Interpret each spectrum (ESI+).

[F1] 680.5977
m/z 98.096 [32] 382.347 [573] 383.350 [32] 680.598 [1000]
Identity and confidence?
No confident match or formula. RT 8.3 min.

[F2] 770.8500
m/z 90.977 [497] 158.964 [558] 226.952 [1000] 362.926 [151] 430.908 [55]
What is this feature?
No confident match or formula. RT 8.3 min.

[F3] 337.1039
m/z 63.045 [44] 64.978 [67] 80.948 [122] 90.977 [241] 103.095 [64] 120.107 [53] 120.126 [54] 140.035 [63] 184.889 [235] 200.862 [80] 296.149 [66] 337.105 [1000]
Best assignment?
Not annotated. RT 8.4 min.

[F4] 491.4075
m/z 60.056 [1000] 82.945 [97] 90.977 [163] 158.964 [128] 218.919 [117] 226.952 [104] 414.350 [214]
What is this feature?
Not annotated. RT 8.4 min.

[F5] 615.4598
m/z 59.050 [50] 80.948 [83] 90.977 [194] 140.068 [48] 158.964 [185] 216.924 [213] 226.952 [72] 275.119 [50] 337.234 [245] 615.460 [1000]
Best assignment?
Unassigned. RT 8.5 min.

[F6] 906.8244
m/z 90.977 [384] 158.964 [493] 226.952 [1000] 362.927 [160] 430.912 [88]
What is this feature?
Not annotated. RT 8.9 min.

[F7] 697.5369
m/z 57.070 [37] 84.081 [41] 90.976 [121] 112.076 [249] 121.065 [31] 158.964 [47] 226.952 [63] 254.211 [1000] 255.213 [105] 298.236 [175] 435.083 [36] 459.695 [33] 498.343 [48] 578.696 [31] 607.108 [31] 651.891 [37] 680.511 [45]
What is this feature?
Unassigned. RT 9.0 min.

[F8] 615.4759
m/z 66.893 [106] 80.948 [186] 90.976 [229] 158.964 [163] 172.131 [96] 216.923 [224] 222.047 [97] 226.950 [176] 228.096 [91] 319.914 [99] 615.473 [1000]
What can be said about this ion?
Not annotated. RT 9.3 min.

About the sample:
Organism: Homo sapiens
Mass spectrometer: Q Exactive
Study design: Human stool samples were stored either dry or in buffer to optimise fecal metabolomics sample handling. Paired samples from the same specimens were compared between the two storage conditions, alongside blanks, washes and standard mixes.
Treatment: stored in buffer
Method: C18 RP UHPLC positive, Q Exactive
Material: stool
Data set: Neurogerm Core buffer-stored samples.
Repository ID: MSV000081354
